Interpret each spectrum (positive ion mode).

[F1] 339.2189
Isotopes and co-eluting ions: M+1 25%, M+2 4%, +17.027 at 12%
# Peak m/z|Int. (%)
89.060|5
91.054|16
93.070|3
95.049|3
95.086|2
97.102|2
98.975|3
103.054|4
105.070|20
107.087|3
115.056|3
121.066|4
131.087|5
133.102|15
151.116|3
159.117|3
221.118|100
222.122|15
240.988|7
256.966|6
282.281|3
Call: Tentative composition C19H31O5+. (p = 0.68). tR 359 s.
Fragment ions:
  221.118 = C13H17O3+
  133.102 = C10H13+
  131.087 = C10H11+
  121.066 = C8H9O+
  105.070 = C8H9+
  91.054 = C7H7+

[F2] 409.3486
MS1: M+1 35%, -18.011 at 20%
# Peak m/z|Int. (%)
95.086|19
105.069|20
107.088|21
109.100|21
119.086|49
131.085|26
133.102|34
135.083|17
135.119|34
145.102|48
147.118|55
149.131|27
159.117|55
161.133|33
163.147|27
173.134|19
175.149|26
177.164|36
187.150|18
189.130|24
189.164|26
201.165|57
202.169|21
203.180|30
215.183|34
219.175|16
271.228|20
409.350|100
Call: Ion formula C29H45O+; adduct and structure open. (p = 1.00). tR 338 s.
Fragment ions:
  409.350 = C29H45O+ precursor
  219.175 = C15H23O+
  203.180 = C15H23+
  201.165 = C15H21+
  189.164 = C14H21+
  177.164 = C13H21+
  175.149 = C13H19+
  173.134 = C13H17+
  161.133 = C12H17+
  159.117 = C12H15+
  147.118 = C11H15+
  145.102 = C11H13+
  133.102 = C10H13+
  131.085 = C10H11+
  119.086 = C9H11+
  105.069 = C8H9+
  95.086 = C7H11+

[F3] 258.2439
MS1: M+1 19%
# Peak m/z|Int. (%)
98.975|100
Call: No confident match or formula. tR 350 s.

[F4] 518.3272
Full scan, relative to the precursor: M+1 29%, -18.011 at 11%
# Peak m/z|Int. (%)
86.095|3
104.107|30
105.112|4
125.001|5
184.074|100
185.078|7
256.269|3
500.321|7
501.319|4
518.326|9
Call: [M+H]+ of LPC 18:3, C26H48NO7P (rule-based lipid annotation). tR 359 s.
Fragment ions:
  518.326 = C26H49NO7P+ precursor
  184.074 = C5H15NO4P+
  125.001 = C2H6O4P+
  104.107 = C5H14NO+

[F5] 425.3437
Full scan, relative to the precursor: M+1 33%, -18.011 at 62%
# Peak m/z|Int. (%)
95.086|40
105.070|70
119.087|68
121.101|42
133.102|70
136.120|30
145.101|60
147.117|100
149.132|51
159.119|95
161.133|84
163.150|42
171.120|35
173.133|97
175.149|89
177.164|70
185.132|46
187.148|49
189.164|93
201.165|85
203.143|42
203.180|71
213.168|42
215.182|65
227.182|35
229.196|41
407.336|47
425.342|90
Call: Ion formula C29H45O2+; adduct and structure open. (p = 1.00). tR 345 s.
Fragment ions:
  425.342 = C29H45O2+ precursor
  229.196 = C17H25+
  203.180 = C15H23+
  203.143 = C14H19O+
  201.165 = C15H21+
  189.164 = C14H21+
  187.148 = C14H19+
  177.164 = C13H21+
  175.149 = C13H19+
  173.133 = C13H17+
  161.133 = C12H17+
  149.132 = C11H17+
  147.117 = C11H15+
  145.101 = C11H13+
  133.102 = C10H13+
  121.101 = C9H13+
  119.087 = C9H11+
  105.070 = C8H9+
  95.086 = C7H11+

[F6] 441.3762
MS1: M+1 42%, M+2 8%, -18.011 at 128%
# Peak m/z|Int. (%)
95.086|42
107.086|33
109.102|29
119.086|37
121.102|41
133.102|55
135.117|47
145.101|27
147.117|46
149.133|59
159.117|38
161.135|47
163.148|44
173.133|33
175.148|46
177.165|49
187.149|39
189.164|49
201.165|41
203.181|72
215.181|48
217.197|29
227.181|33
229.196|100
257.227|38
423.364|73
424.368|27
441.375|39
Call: [M+H]+, C30H48O2, CC1(C)C=CC2(C)CCC3(C)C(=CCC4C5(C)CCC(O)C(C)(CO)C5CCC43C)C2C1, Soyaspongenol C [level 2]. tR 355 s.
Fragment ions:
  441.375 = C30H49O2+ precursor
  423.364 = C30H47O+
  257.227 = C19H29+
  229.196 = C17H25+
  227.181 = C17H23+
  217.197 = C16H25+
  215.181 = C16H23+
  203.181 = C15H23+
  201.165 = C15H21+
  189.164 = C14H21+
  187.149 = C14H19+
  177.165 = C13H21+
  175.148 = C13H19+
  173.133 = C13H17+
  163.148 = C12H19+
  159.117 = C12H15+
  149.133 = C11H17+
  147.117 = C11H15+
  145.101 = C11H13+
  135.117 = C10H15+
  133.102 = C10H13+
  121.102 = C9H13+
  119.086 = C9H11+
  109.102 = C8H13+
  107.086 = C8H11+
  95.086 = C7H11+

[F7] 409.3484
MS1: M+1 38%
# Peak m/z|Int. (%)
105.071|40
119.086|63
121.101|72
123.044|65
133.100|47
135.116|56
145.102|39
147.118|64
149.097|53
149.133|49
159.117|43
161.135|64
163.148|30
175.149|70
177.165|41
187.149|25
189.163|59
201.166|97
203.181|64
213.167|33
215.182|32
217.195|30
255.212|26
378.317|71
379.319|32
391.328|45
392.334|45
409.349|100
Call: Ion formula C29H45O+; adduct and structure open. (p = 1.00). tR 371 s.
Fragment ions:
  409.349 = C29H45O+ precursor
  255.212 = C19H27+
  217.195 = C16H25+
  203.181 = C15H23+
  201.166 = C15H21+
  189.163 = C14H21+
  187.149 = C14H19+
  177.165 = C13H21+
  175.149 = C13H19+
  163.148 = C12H19+
  159.117 = C12H15+
  149.133 = C11H17+
  149.097 = C10H13O+
  147.118 = C11H15+
  145.102 = C11H13+
  135.116 = C10H15+
  121.101 = C9H13+
  119.086 = C9H11+

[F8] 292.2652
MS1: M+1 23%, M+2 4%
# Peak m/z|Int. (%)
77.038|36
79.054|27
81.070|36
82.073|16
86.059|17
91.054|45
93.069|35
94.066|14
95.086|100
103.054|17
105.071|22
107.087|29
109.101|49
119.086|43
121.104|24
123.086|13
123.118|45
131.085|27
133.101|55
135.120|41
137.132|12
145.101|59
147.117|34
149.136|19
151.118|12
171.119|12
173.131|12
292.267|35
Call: Ion formula C19H34NO+; adduct and structure open. Another ion of the same compound would help confirm this. (p = 0.96). tR 378 s.
Fragment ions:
  292.267 = C19H34NO+ precursor
  147.117 = C11H15+
  145.101 = C11H13+
  137.132 = C10H17+
  133.101 = C10H13+
  131.085 = C10H11+
  123.118 = C9H15+
  119.086 = C9H11+
  109.101 = C8H13+
  105.071 = C8H9+
  103.054 = C8H7+
  95.086 = C7H11+
  94.066 = C6H8N+
  93.069 = C7H9+
  91.054 = C7H7+
  86.059 = C4H8NO+
  81.070 = C6H9+
  79.054 = C6H7+
  77.038 = C6H5+

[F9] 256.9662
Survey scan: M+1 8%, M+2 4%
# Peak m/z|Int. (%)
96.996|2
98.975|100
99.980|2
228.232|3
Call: Unassigned. tR 347 s.

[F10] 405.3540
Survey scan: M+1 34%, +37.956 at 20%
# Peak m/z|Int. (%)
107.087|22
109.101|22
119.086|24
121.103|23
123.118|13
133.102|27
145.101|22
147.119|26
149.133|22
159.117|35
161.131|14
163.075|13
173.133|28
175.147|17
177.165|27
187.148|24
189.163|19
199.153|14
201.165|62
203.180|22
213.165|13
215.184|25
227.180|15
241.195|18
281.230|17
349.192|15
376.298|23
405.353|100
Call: Ion formula C30H45+; adduct and structure open. (p = 0.94). tR 353 s.
Fragment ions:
  405.353 = C30H45+ precursor
  241.195 = C18H25+
  227.180 = C17H23+
  213.165 = C16H21+
  203.180 = C15H23+
  201.165 = C15H21+
  187.148 = C14H19+
  177.165 = C13H21+
  173.133 = C13H17+
  159.117 = C12H15+
  149.133 = C11H17+
  145.101 = C11H13+
  133.102 = C10H13+
  123.118 = C9H15+
  121.103 = C9H13+
  119.086 = C9H11+
  109.101 = C8H13+
  107.087 = C8H11+
Structure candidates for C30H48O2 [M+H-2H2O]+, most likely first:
  Ganodermadiol, CC(=CCCC(C)C1CCC2(C)C3=CCC4C(C)(CCC(O)C4(C)C)C3=CCC12C)CO 14%
  something else 86%

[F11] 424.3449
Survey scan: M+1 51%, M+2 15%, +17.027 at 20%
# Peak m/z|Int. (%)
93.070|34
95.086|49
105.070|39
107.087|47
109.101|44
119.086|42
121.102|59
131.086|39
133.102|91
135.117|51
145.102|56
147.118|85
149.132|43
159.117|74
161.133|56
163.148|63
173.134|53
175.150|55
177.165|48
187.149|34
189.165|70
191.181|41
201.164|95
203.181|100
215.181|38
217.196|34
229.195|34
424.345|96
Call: Ion formula C25H46NO4+; adduct and structure open. (p = 0.94). tR 376 s.
Fragment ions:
  424.345 = C25H46NO4+ precursor
  229.195 = C17H25+
  217.196 = C16H25+
  215.181 = C16H23+
  203.181 = C15H23+
  201.164 = C15H21+
  191.181 = C14H23+
  189.165 = C14H21+
  187.149 = C14H19+
  177.165 = C13H21+
  175.150 = C13H19+
  173.134 = C13H17+
  163.148 = C12H19+
  161.133 = C12H17+
  159.117 = C12H15+
  149.132 = C11H17+
  147.118 = C11H15+
  145.102 = C11H13+
  135.117 = C10H15+
  133.102 = C10H13+
  131.086 = C10H11+
  121.102 = C9H13+
  119.086 = C9H11+
  109.101 = C8H13+
  107.087 = C8H11+
  105.070 = C8H9+
  95.086 = C7H11+
  93.070 = C7H9+

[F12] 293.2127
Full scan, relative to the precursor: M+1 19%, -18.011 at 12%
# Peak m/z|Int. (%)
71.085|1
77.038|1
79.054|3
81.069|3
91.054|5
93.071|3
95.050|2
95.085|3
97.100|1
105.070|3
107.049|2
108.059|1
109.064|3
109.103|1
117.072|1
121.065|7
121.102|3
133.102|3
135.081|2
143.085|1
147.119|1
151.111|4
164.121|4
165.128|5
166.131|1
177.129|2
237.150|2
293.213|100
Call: Ion formula C18H29O3+; adduct and structure open. (p = 0.99). tR 342 s.
Fragment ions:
  293.213 = C18H29O3+ precursor
  237.150 = C14H21O3+
  177.129 = C12H17O+
  165.128 = C11H17O+
  151.111 = C10H15O+
  143.085 = C11H11+
  135.081 = C9H11O+
  133.102 = C10H13+
  121.102 = C9H13+
  121.065 = C8H9O+
  109.064 = C7H9O+
  107.049 = C7H7O+
  105.070 = C8H9+
  95.050 = C6H7O+
  93.071 = C7H9+
  91.054 = C7H7+
  81.069 = C6H9+
  79.054 = C6H7+
  71.085 = C5H11+

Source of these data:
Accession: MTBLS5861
